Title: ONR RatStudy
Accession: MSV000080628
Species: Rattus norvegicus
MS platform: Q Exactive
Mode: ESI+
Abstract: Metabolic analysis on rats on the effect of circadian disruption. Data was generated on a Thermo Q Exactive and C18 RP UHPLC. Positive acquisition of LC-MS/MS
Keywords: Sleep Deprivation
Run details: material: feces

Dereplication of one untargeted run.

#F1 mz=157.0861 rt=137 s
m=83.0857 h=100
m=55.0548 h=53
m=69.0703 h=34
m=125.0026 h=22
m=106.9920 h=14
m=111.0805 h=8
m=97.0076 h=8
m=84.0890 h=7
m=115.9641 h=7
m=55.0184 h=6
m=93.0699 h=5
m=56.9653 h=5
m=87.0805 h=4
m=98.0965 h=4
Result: The ion is C8H13O3+.
Fragment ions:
m/z 55.0184 C3H3O+ (loss of C5H10O2)
m/z 55.0548 C4H7+ (loss of C4H6O3)
m/z 69.0703 C5H9+ (loss of C3H4O3)
m/z 83.0857 C6H11+ (loss of C2H2O3)
m/z 87.0805 C5H11O+ (loss of C3H2O2)
m/z 93.0699 C7H9+ (loss of CH2O2 + H2O)
m/z 111.0805 C7H11O+ (loss of CH2O2)

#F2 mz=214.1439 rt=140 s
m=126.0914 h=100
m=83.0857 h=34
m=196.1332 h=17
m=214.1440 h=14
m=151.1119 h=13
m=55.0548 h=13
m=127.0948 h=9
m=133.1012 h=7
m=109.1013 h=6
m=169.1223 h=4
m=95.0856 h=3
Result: The ion is C11H20NO3+.
Fragment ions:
m/z 55.0548 C4H7+ (loss of C7H13NO3)
m/z 83.0857 C6H11+ (loss of C5H9NO3)
m/z 109.1013 C8H13+ (loss of C3H7NO3)
m/z 126.0914 C7H12NO+ (loss of C4H8O2)
m/z 133.1012 C10H13+ (loss of CH7NO3)
m/z 151.1119 C10H15O+ (loss of CH5NO2)
m/z 196.1332 C11H18NO2+ (loss of H2O)
m/z 214.1440 C11H20NO3+ (precursor)

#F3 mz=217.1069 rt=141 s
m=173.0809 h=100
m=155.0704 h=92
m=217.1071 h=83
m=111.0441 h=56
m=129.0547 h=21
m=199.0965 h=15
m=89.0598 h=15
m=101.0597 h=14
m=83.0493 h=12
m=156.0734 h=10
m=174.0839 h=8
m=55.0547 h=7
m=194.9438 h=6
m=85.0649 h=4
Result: The ion is C10H17O5+.
Fragment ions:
m/z 55.0547 C4H7+ (loss of C6H10O5)
m/z 83.0493 C5H7O+ (loss of C5H10O4)
m/z 85.0649 C5H9O+ (loss of C5H8O4)
m/z 89.0598 C4H9O2+ (loss of C6H8O3)
m/z 101.0597 C5H9O2+ (loss of C5H8O3)
m/z 111.0441 C6H7O2+ (loss of C4H10O3)
m/z 129.0547 C6H9O3+ (loss of C4H8O2)
m/z 155.0704 C8H11O3+ (loss of C2H6O2)
m/z 173.0809 C8H13O4+ (loss of C2H4O)
m/z 199.0965 C10H15O4+ (loss of H2O)
m/z 217.1071 C10H17O5+ (precursor)

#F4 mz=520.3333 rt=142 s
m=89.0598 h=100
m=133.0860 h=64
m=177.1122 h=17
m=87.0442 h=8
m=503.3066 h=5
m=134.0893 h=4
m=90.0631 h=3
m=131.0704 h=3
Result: undecaethylene glycol, C22H46O12, [M+NH4]+, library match (level 2). SMILES OCCOCCOCCOCCOCCOCCOCCOCCOCCOCCOCCO Isomers are not excluded. Belongs to Organic oxygen compounds / Organooxygen compounds.
Fragment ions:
m/z 87.0442 C4H7O2+
m/z 89.0598 C4H9O2+ from *CCOCCO
m/z 131.0704 C6H11O3+
m/z 133.0860 C6H13O3+ from *CCOCCOCCO
m/z 177.1122 C8H17O4+ from *CCOCCOCCOCCO
m/z 503.3066 C22H47O12+ (loss of NH3)

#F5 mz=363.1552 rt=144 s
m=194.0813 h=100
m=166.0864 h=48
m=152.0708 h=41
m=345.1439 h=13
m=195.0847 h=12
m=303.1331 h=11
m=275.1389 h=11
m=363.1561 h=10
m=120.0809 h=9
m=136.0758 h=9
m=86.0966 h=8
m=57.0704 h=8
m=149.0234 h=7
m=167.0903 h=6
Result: C18H23N2O6+; most likely C18H22N2O6 as [M+H]+. No structure assigned.
Fragment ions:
m/z 57.0704 C4H9+
m/z 86.0966 C5H12N+
m/z 120.0809 C8H10N+
m/z 136.0758 C8H10NO+
m/z 149.0234 C8H5O3+
m/z 152.0708 C8H10NO2+
m/z 166.0864 C9H12NO2+ (loss of C9H11NO4)
m/z 194.0813 C10H12NO3+ (loss of C8H11NO3)
m/z 275.1389 C15H19N2O3+ (loss of C3H4O3)
m/z 303.1331 C16H19N2O4+ (loss of C2H4O2)
m/z 345.1439 C18H21N2O5+ (loss of H2O)
m/z 363.1561 C18H23N2O6+ (precursor)

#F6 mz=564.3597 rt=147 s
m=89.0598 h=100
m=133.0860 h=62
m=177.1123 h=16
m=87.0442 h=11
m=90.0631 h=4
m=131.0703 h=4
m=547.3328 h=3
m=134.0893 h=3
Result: Neutral formula C24H50O13 ([M+NH4]+); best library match dodecaethylene glycol, SMILES OCCOCCOCCOCCOCCOCCOCCOCCOCCOCCOCCOCCO. (Organic oxygen compounds > Organooxygen compounds).
Fragment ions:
m/z 87.0442 C4H7O2+
m/z 89.0598 C4H9O2+ from *CCOCCO
m/z 131.0703 C6H11O3+
m/z 133.0860 C6H13O3+ from *CCOCCOCCO
m/z 177.1123 C8H17O4+ from *CCOCCOCCOCCO
m/z 547.3328 C24H51O13+ (loss of NH3)

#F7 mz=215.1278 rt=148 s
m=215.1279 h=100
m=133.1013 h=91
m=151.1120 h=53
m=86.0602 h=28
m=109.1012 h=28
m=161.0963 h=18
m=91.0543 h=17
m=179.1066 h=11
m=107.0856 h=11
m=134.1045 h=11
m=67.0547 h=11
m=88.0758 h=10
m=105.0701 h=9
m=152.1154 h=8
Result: C11H19O4+; most likely C11H18O4 as [M+H]+. No structure assigned.
Fragment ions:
m/z 67.0547 C5H7+ (loss of C6H12O4)
m/z 91.0543 C7H7+ (loss of C4H12O4)
m/z 105.0701 C8H9+ (loss of C3H10O4)
m/z 107.0856 C8H11+ (loss of C3H8O4)
m/z 109.1012 C8H13+ (loss of C3H6O4)
m/z 133.1013 C10H13+ (loss of CH6O4)
m/z 151.1120 C10H15O+ (loss of CH2O2 + H2O)
m/z 161.0963 C11H13O+ (loss of 3 H2O)
m/z 179.1066 C11H15O2+ (loss of 2 H2O)
m/z 215.1279 C11H19O4+ (precursor)

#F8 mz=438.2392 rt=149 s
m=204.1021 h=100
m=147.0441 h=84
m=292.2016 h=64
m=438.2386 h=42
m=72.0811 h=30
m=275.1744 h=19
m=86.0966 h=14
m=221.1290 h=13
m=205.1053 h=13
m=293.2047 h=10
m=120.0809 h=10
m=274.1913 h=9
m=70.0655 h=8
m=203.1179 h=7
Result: Formula C25H31N3O4, ion [M+H]+. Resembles Dicoumaroyl Spermidine (O=C(C=Cc1ccc(O)cc1)NCCCCNCCCNC(=O)C=Cc1ccc(O)cc1) but not peak for peak; possibly an isomer. Belongs to Benzene and substituted derivatives.
Fragment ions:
m/z 72.0811 C4H10N+
m/z 147.0441 C9H7O2+
m/z 203.1179 C12H15N2O+
m/z 204.1021 C12H14NO2+
m/z 221.1290 C12H17N2O2+
m/z 274.1913 C16H24N3O+ (loss of C9H8O3)
m/z 275.1744 C16H23N2O2+ (loss of C9H9NO2)
m/z 292.2016 C16H26N3O2+ (loss of C9H6O2)
m/z 438.2386 C25H32N3O4+ (precursor)

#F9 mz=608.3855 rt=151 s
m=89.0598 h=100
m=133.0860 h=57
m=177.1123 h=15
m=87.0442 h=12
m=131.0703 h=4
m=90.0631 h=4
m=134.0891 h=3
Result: [M+NH4]+ of C26H54O14. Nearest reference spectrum HO-PEG13-OH, OCCOCCOCCOCCOCCOCCOCCOCCOCCOCCOCCOCCOCCO; the fit is partial, so an isomer is as likely.
Fragment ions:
m/z 87.0442 C4H7O2+
m/z 89.0598 C4H9O2+
m/z 133.0860 C6H13O3+
m/z 177.1123 C8H17O4+

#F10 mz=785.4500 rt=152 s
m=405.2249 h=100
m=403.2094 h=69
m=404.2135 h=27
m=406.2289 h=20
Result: Unknown.

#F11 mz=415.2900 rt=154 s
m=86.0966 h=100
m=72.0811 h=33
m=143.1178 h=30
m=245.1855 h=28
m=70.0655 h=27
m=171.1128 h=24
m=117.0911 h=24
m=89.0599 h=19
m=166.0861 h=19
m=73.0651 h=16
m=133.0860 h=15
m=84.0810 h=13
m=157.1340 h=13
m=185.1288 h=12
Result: C20H39N4O5+; most likely C20H38N4O5 as [M+H]+. No structure assigned.
Fragment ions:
m/z 70.0655 C4H8N+
m/z 72.0811 C4H10N+
m/z 73.0651 C4H9O+
m/z 84.0810 C5H10N+
m/z 86.0966 C5H12N+
m/z 117.0911 C6H13O2+
m/z 143.1178 C7H15N2O+
m/z 157.1340 C8H17N2O+
m/z 166.0861 C9H12NO2+
m/z 171.1128 C8H15N2O2+
m/z 185.1288 C9H17N2O2+
m/z 245.1855 C12H25N2O3+ (loss of C8H14N2O2)

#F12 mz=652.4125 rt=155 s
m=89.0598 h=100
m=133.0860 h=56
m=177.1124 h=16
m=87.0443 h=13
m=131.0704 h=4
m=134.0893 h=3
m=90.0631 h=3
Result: [M+NH4]+ of C28H58O15. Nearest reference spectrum HO-PEG14-OH, OCCOCCOCCOCCOCCOCCOCCOCCOCCOCCOCCOCCOCCOCCO; the fit is partial, so an isomer is as likely.
Fragment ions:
m/z 87.0443 C4H7O2+
m/z 89.0598 C4H9O2+
m/z 131.0704 C6H11O3+
m/z 133.0860 C6H13O3+
m/z 177.1124 C8H17O4+

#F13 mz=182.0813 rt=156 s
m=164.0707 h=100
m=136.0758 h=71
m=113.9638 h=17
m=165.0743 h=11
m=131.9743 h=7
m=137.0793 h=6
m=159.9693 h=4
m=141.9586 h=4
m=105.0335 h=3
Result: C9H12NO3+; most likely C9H11NO3 as [M+H]+. No structure assigned.
Fragment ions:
m/z 136.0758 C8H10NO+ (loss of CH2O2)
m/z 164.0707 C9H10NO2+ (loss of H2O)

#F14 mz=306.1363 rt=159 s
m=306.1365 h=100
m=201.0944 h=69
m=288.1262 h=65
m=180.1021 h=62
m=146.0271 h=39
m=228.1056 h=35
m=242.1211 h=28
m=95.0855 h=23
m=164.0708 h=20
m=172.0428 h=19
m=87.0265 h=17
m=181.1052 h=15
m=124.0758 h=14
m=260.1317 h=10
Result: C13H24NO5S+; most likely C13H23NO5S as [M+H]+. No structure assigned.
Fragment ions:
m/z 87.0265 C4H7S+
m/z 95.0855 C7H11+
m/z 124.0758 C7H10NO+ (loss of C6H14O4S)
m/z 146.0271 C5H8NO2S+ (loss of C8H16O3)
m/z 164.0708 C9H10NO2+ (loss of C4H14O3S)
m/z 172.0428 C7H10NO2S+ (loss of C6H14O3)
m/z 180.1021 C10H14NO2+ (loss of C3H10O3S)
m/z 201.0944 C10H17O2S+ (loss of C3H7NO3)
m/z 228.1056 C11H18NO2S+ (loss of C2H6O3)
m/z 242.1211 C12H20NO2S+ (loss of CH2O2 + H2O)
m/z 260.1317 C12H22NO3S+ (loss of CH2O2)
m/z 288.1262 C13H22NO4S+ (loss of H2O)
m/z 306.1365 C13H24NO5S+ (precursor)

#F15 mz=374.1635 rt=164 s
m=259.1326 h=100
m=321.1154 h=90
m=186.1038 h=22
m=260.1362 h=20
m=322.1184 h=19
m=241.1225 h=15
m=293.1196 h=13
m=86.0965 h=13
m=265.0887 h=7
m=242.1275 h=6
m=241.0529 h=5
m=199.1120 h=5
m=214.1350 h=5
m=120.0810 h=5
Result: C17H28NO6S+; most likely C17H24O6S as [M+NH4]+. No structure assigned.
Fragment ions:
m/z 186.1038 C13H14O+•
m/z 199.1120 C14H15O+ (loss of C3H13NO5S)
m/z 241.0529 C11H13O4S+ (loss of C6H15NO2)
m/z 241.1225 C16H17O2+ (loss of CH11NO4S)
m/z 259.1326 C16H19O3+ (loss of CH9NO3S)
m/z 265.0887 C14H17O3S+ (loss of C3H11NO3)
m/z 293.1196 C16H21O3S+ (loss of CH7NO3)
m/z 321.1154 C17H21O4S+ (loss of 2 H2O + NH3)

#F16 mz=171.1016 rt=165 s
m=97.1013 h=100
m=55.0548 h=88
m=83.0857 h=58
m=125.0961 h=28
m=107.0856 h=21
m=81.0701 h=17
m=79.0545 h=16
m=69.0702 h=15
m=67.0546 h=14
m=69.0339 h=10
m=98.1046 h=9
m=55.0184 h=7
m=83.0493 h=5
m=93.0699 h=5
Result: The ion is C9H15O3+. Class: Lactones.
Fragment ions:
m/z 55.0184 C3H3O+ (loss of C6H12O2)
m/z 55.0548 C4H7+ (loss of C5H8O3)
m/z 67.0546 C5H7+ (loss of C4H8O3)
m/z 69.0339 C4H5O+ (loss of C5H10O2)
m/z 69.0702 C5H9+ (loss of C4H6O3)
m/z 79.0545 C6H7+ (loss of C3H8O3)
m/z 81.0701 C6H9+ (loss of C3H6O3)
m/z 83.0493 C5H7O+ (loss of C4H8O2)
m/z 83.0857 C6H11+ (loss of C3H4O3)
m/z 93.0699 C7H9+ (loss of C2H6O3)
m/z 97.1013 C7H13+ (loss of C2H2O3)
m/z 107.0856 C8H11+ (loss of CH2O2 + H2O)
m/z 125.0961 C8H13O+ (loss of CH2O2)

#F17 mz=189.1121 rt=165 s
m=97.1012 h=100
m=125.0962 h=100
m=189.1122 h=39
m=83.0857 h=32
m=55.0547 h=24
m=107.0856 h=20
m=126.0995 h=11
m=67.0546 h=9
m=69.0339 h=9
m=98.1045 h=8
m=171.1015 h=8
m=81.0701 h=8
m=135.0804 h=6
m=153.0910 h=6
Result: [M+H]+ of Azelaic acid (C9H16O4); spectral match. O=C(O)CCCCCCCC(=O)O Shorthand FA 9:1;O2. Belongs to Fatty Acyls.
Fragment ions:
m/z 55.0547 C4H7+ (loss of C5H10O4)
m/z 67.0546 C5H7+ (loss of C4H10O4)
m/z 69.0339 C4H5O+ (loss of C5H12O3)
m/z 81.0701 C6H9+ (loss of C3H8O4)
m/z 83.0857 C6H11+ (loss of C3H6O4)
m/z 97.1012 C7H13+ (loss of C2H4O4)
m/z 107.0856 C8H11+ (loss of CH6O4)
m/z 125.0962 C8H13O+ (loss of CH2O2 + H2O)
m/z 135.0804 C9H11O+ (loss of 3 H2O)
m/z 153.0910 C9H13O2+ (loss of 2 H2O)
m/z 171.1015 C9H15O3+ (loss of H2O)
m/z 189.1122 C9H17O4+ (precursor)

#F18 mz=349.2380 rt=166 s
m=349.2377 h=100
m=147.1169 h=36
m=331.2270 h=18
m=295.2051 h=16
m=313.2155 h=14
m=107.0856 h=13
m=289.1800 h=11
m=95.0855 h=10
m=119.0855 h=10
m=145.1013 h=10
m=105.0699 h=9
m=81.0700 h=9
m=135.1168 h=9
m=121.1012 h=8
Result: Formula only (level 4): ion C21H33O4+; adduct uncertain.
Fragment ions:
m/z 81.0700 C6H9+
m/z 95.0855 C7H11+
m/z 105.0699 C8H9+
m/z 107.0856 C8H11+
m/z 119.0855 C9H11+
m/z 121.1012 C9H13+
m/z 135.1168 C10H15+
m/z 145.1013 C11H13+
m/z 147.1169 C11H15+
m/z 289.1800 C18H25O3+ (loss of C3H8O)
m/z 295.2051 C21H27O+ (loss of 3 H2O)
m/z 313.2155 C21H29O2+ (loss of 2 H2O)
m/z 331.2270 C21H31O3+ (loss of H2O)
m/z 349.2377 C21H33O4+ (precursor)

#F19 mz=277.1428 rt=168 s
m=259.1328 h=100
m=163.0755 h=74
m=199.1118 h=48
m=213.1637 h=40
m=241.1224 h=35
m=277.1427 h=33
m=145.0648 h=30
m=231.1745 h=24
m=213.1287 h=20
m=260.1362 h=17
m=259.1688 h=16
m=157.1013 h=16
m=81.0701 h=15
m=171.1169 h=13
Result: The ion is C16H21O4+.
Fragment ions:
m/z 81.0701 C6H9+ (loss of C10H12O4)
m/z 145.0648 C10H9O+ (loss of C6H12O3)
m/z 157.1013 C12H13+ (loss of C4H8O4)
m/z 163.0755 C10H11O2+ (loss of C6H10O2)
m/z 171.1169 C13H15+ (loss of C3H6O4)
m/z 199.1118 C14H15O+ (loss of C2H6O3)
m/z 213.1287 C15H17O+ (loss of CH2O2 + H2O)
m/z 241.1224 C16H17O2+ (loss of 2 H2O)
m/z 259.1328 C16H19O3+ (loss of H2O)
m/z 277.1427 C16H21O4+ (precursor)

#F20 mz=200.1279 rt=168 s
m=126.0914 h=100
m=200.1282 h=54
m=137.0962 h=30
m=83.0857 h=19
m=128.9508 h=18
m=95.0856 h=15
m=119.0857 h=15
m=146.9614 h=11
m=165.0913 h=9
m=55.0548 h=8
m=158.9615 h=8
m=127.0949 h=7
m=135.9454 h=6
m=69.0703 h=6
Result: C10H18NO3+; most likely C10H17NO3 as [M+H]+. No structure assigned.
Fragment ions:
m/z 55.0548 C4H7+ (loss of C6H11NO3)
m/z 69.0703 C5H9+ (loss of C5H9NO3)
m/z 83.0857 C6H11+ (loss of C4H7NO3)
m/z 95.0856 C7H11+ (loss of C3H7NO3)
m/z 119.0857 C9H11+ (loss of CH7NO3)
m/z 126.0914 C7H12NO+ (loss of C3H6O2)
m/z 137.0962 C9H13O+ (loss of CH5NO2)
m/z 165.0913 C10H13O2+ (loss of H2O + NH3)
m/z 200.1282 C10H18NO3+ (precursor)

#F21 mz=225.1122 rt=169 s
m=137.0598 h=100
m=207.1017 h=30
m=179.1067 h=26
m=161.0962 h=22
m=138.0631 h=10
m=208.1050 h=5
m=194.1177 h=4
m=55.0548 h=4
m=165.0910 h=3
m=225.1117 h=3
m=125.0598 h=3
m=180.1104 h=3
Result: C12H17O4+; most likely C12H16O4 as [M+H]+. No structure assigned.
Fragment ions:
m/z 137.0598 C8H9O2+ (loss of C4H8O2)
m/z 161.0962 C11H13O+ (loss of CH2O2 + H2O)
m/z 179.1067 C11H15O2+ (loss of CH2O2)
m/z 207.1017 C12H15O3+ (loss of H2O)
m/z 225.1117 C12H17O4+ (precursor)

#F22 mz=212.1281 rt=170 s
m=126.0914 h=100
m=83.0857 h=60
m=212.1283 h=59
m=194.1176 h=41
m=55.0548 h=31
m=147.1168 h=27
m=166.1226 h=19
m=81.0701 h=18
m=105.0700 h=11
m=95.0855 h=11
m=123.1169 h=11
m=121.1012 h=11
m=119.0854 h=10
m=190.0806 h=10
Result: The ion is C11H18NO3+.
Fragment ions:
m/z 55.0548 C4H7+ (loss of C7H11NO3)
m/z 81.0701 C6H9+ (loss of C5H9NO3)
m/z 83.0857 C6H11+ (loss of C5H7NO3)
m/z 95.0855 C7H11+ (loss of C4H7NO3)
m/z 105.0700 C8H9+ (loss of C3H9NO3)
m/z 119.0854 C9H11+ (loss of C2H7NO3)
m/z 121.1012 C9H13+ (loss of C2H5NO3)
m/z 123.1169 C9H15+ (loss of C2H3NO3)
m/z 126.0914 C7H12NO+ (loss of C4H6O2)
m/z 166.1226 C10H16NO+ (loss of CH2O2)
m/z 194.1176 C11H16NO2+ (loss of H2O)
m/z 212.1283 C11H18NO3+ (precursor)

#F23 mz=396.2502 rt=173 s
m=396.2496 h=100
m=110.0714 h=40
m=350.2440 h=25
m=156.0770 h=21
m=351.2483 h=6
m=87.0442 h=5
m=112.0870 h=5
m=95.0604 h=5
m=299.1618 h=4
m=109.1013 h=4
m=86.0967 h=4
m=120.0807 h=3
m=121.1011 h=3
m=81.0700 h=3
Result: C20H34N3O5+; most likely C20H33N3O5 as [M+H]+. No structure assigned. Class: Carboxylic acids and derivatives.
Possible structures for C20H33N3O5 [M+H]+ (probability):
O=C(O)CCCCCCCCCCCCC(=O)NC(Cc1cnc[nH]1)C(=O)O (in silico) 0.15
CCCCCCCCCCOC(=O)CCC(=O)NC(Cc1cnc[nH]1)C(=O)O (in silico) 0.03
something else 0.82
Fragment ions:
m/z 81.0700 C6H9+
m/z 86.0967 C5H12N+
m/z 87.0442 C4H7O2+
m/z 95.0604 C5H7N2+
m/z 109.1013 C8H13+
m/z 110.0714 C5H8N3+
m/z 112.0870 C5H10N3+
m/z 120.0807 C8H10N+
m/z 121.1011 C9H13+
m/z 156.0770 C6H10N3O2+
m/z 299.1618 C14H23N2O5+ (loss of C6H11N)
m/z 350.2440 C19H32N3O3+ (loss of CH2O2)
m/z 396.2496 C20H34N3O5+ (precursor)

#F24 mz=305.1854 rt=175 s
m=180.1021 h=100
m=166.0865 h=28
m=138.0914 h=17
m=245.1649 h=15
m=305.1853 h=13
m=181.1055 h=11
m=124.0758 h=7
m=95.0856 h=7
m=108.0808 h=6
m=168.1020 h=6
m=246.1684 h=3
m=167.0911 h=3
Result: The ion is C17H25N2O3+.
Fragment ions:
m/z 95.0856 C7H11+
m/z 108.0808 C7H10N+ (loss of C10H15NO3)
m/z 124.0758 C7H10NO+ (loss of C10H15NO2)
m/z 138.0914 C8H12NO+ (loss of C9H13NO2)
m/z 166.0865 C9H12NO2+ (loss of C8H13NO)
m/z 168.1020 C9H14NO2+ (loss of C8H11NO)
m/z 180.1021 C10H14NO2+ (loss of C7H11NO)
m/z 245.1649 C15H21N2O+ (loss of C2H4O2)
m/z 305.1853 C17H25N2O3+ (precursor)

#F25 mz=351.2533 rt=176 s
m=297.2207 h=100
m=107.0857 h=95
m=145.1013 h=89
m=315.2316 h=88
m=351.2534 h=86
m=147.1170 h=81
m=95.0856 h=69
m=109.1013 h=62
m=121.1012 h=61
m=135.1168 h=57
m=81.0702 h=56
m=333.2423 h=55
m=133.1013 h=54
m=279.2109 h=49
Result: C21H35O4+; most likely C21H34O4 as [M+H]+. No structure assigned. Class: Steroids and steroid derivatives.
Possible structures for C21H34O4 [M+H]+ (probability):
3alpha,20alpha,21-Trihydroxy-5beta-pregnane-11-one, CC12CC(=O)C3C(CCC4CC(O)CCC43C)C1CCC2C(O)CO 0.30
Pregnanetriolone, CC(O)C1(O)CCC2C3CCC4CC(O)CCC4(C)C3C(=O)CC21C 0.07
something else 0.63
Fragment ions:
m/z 81.0702 C6H9+
m/z 95.0856 C7H11+
m/z 107.0857 C8H11+
m/z 109.1013 C8H13+
m/z 121.1012 C9H13+
m/z 133.1013 C10H13+
m/z 135.1168 C10H15+
m/z 145.1013 C11H13+
m/z 147.1170 C11H15+
m/z 279.2109 C21H27+ (loss of H8O4)
m/z 297.2207 C21H29O+ (loss of 3 H2O)
m/z 315.2316 C21H31O2+ (loss of 2 H2O)
m/z 333.2423 C21H33O3+ (loss of H2O)
m/z 351.2534 C21H35O4+ (precursor)

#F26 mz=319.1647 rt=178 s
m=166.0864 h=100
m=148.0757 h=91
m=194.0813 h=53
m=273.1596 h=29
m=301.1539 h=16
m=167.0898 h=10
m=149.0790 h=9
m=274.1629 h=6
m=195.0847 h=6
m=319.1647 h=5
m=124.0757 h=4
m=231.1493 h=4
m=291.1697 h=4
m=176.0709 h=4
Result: C17H23N2O4+; most likely C17H22N2O4 as [M+H]+. No structure assigned.
Fragment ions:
m/z 124.0757 C7H10NO+ (loss of C10H13NO3)
m/z 148.0757 C9H10NO+ (loss of C8H13NO3)
m/z 166.0864 C9H12NO2+ (loss of C8H11NO2)
m/z 194.0813 C10H12NO3+ (loss of C7H11NO)
m/z 231.1493 C14H19N2O+ (loss of C3H4O3)
m/z 273.1596 C16H21N2O2+ (loss of CH2O2)
m/z 291.1697 C16H23N2O3+ (loss of CO)
m/z 301.1539 C17H21N2O3+ (loss of H2O)
m/z 319.1647 C17H23N2O4+ (precursor)

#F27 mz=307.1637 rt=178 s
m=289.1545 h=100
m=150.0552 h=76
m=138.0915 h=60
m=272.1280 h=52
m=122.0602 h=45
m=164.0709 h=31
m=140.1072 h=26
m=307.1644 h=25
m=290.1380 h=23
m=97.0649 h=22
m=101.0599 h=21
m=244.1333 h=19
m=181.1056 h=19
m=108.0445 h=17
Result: The ion is C16H23N2O4+.
Fragment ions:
m/z 97.0649 C6H9O+
m/z 101.0599 C5H9O2+
m/z 108.0445 C6H6NO+ (loss of C10H17NO3)
m/z 122.0602 C7H8NO+ (loss of C9H15NO3)
m/z 138.0915 C8H12NO+ (loss of C8H11NO3)
m/z 140.1072 C8H14NO+ (loss of C8H9NO3)
m/z 150.0552 C8H8NO2+ (loss of C8H15NO2)
m/z 164.0709 C9H10NO2+ (loss of C7H13NO2)
m/z 244.1333 C15H18NO2+ (loss of CH5NO2)
m/z 272.1280 C16H18NO3+ (loss of H2O + NH3)
m/z 289.1545 C16H21N2O3+ (loss of H2O)
m/z 290.1380 C16H20NO4+ (loss of NH3)
m/z 307.1644 C16H23N2O4+ (precursor)

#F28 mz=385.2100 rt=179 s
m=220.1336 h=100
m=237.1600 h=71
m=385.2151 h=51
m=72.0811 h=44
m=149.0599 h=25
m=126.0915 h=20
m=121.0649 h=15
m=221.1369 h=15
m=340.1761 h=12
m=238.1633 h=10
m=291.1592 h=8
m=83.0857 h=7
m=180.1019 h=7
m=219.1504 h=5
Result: The ion is C22H29N2O4+.
Fragment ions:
m/z 72.0811 C4H10N+
m/z 83.0857 C6H11+
m/z 121.0649 C8H9O+
m/z 126.0915 C7H12NO+
m/z 149.0599 C9H9O2+
m/z 180.1019 C10H14NO2+
m/z 219.1504 C13H19N2O+ (loss of C9H10O3)
m/z 220.1336 C13H18NO2+ (loss of C9H11NO2)
m/z 237.1600 C13H21N2O2+ (loss of C9H8O2)
m/z 291.1592 C17H23O4+ (loss of C5H6N2)
m/z 340.1761 C20H24N2O3+•
m/z 385.2151 C22H29N2O4+ (precursor)

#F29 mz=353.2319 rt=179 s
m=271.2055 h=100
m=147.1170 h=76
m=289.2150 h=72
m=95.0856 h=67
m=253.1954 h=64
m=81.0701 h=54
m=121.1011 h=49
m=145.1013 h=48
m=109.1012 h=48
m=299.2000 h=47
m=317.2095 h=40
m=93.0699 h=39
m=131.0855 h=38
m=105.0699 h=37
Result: Level 4: C20H33O5+.
Fragment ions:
m/z 81.0701 C6H9+
m/z 93.0699 C7H9+
m/z 95.0856 C7H11+
m/z 105.0699 C8H9+
m/z 109.1012 C8H13+
m/z 121.1011 C9H13+
m/z 131.0855 C10H11+
m/z 145.1013 C11H13+
m/z 147.1170 C11H15+
m/z 253.1954 C19H25+ (loss of CH8O5)
m/z 271.2055 C19H27O+ (loss of CH6O4)
m/z 289.2150 C19H29O2+ (loss of CH2O2 + H2O)
m/z 299.2000 C20H27O2+ (loss of 3 H2O)
m/z 317.2095 C20H29O3+ (loss of 2 H2O)

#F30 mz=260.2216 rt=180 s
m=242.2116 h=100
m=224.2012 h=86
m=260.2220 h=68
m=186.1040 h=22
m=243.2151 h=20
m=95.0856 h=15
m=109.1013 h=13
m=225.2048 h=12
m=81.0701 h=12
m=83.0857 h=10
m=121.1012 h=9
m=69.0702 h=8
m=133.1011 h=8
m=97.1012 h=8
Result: C14H30NO3+; most likely C14H29NO3 as [M+H]+. No structure assigned. Class: Fatty Acyls.
Fragment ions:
m/z 69.0702 C5H9+ (loss of C9H21NO3)
m/z 81.0701 C6H9+ (loss of C8H21NO3)
m/z 83.0857 C6H11+ (loss of C8H19NO3)
m/z 95.0856 C7H11+ (loss of C7H19NO3)
m/z 97.1012 C7H13+ (loss of C7H17NO3)
m/z 109.1013 C8H13+ (loss of C6H17NO3)
m/z 121.1012 C9H13+ (loss of C5H17NO3)
m/z 133.1011 C10H13+ (loss of C4H17NO3)
m/z 224.2012 C14H26NO+ (loss of 2 H2O)
m/z 242.2116 C14H28NO2+ (loss of H2O)
m/z 260.2220 C14H30NO3+ (precursor)

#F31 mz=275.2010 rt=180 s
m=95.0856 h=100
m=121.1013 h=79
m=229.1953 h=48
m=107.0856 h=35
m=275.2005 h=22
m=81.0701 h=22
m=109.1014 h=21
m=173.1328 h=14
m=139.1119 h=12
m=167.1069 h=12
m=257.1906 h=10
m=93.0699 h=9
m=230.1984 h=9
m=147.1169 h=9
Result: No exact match. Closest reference: 7-ethenyl-1,4a,7-trimethyl-3,4,4b,5,6,9,10,10a-octahydro-2H-phenanthrene-1-carboxylic acid, C=CC1(C)C=C2CCC3C(C)(C(=O)O)CCCC3(C)C2CC1 ([M+H]+ 303.2319), shifted by -28.0313 (-C2H4). Likely C18H26O2, observed as [M+H]+. Treat the relationship as a lead only.
Fragment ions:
m/z 81.0701 C6H9+ (loss of C12H18O2)
m/z 93.0699 C7H9+ (loss of C11H18O2)
m/z 95.0856 C7H11+ (loss of C11H16O2)
m/z 107.0856 C8H11+ (loss of C10H16O2)
m/z 109.1014 C8H13+ (loss of C10H14O2)
m/z 121.1013 C9H13+ (loss of C9H14O2)
m/z 139.1119 C9H15O+ (loss of C9H12O)
m/z 147.1169 C11H15+ (loss of C7H12O2)
m/z 167.1069 C10H15O2+ (loss of C8H12)
m/z 173.1328 C13H17+ (loss of C5H10O2)
m/z 229.1953 C17H25+ (loss of CH2O2)
m/z 257.1906 C18H25O+ (loss of H2O)
m/z 275.2005 C18H27O2+ (precursor)

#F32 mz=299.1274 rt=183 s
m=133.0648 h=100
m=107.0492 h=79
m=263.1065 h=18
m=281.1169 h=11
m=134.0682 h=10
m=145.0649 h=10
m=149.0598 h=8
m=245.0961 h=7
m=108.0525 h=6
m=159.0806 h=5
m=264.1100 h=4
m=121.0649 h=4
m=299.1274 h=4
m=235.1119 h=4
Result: [M+H]+, C18H18O4, O=C1OCC(Cc2cccc(O)c2)C1Cc1cccc(O)c1, Enterolactone [level 2]. Class: Lignans, neolignans and related compounds > Furanoid lignans.
Fragment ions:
m/z 107.0492 C7H7O+ from *Cc1cccc(O)c1
m/z 121.0649 C8H9O+ (loss of C10H10O3)
m/z 133.0648 C9H9O+ (loss of C9H10O3)
m/z 145.0649 C10H9O+ (loss of C8H10O3)
m/z 149.0598 C9H9O2+ (loss of C9H10O2)
m/z 159.0806 C11H11O+ (loss of C7H8O3)
m/z 235.1119 C17H15O+ (loss of CH2O2 + H2O)
m/z 245.0961 C18H13O+ (loss of 3 H2O)
m/z 263.1065 C18H15O2+ (loss of 2 H2O)
m/z 281.1169 C18H17O3+ (loss of H2O)
m/z 299.1274 C18H19O4+ (precursor)

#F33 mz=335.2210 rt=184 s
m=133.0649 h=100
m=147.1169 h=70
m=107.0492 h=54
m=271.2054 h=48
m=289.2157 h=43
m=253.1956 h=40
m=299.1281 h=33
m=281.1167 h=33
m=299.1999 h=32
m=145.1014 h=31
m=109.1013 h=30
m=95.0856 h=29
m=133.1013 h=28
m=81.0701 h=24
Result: The ion is C20H31O4+.
Fragment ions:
m/z 81.0701 C6H9+
m/z 95.0856 C7H11+
m/z 107.0492 C7H7O+
m/z 109.1013 C8H13+
m/z 133.0649 C9H9O+
m/z 133.1013 C10H13+
m/z 145.1014 C11H13+ (loss of C9H18O4)
m/z 147.1169 C11H15+ (loss of C9H16O4)
m/z 253.1956 C19H25+ (loss of CH6O4)
m/z 271.2054 C19H27O+ (loss of CH2O2 + H2O)
m/z 289.2157 C19H29O2+ (loss of CH2O2)
m/z 299.1999 C20H27O2+ (loss of 2 H2O)
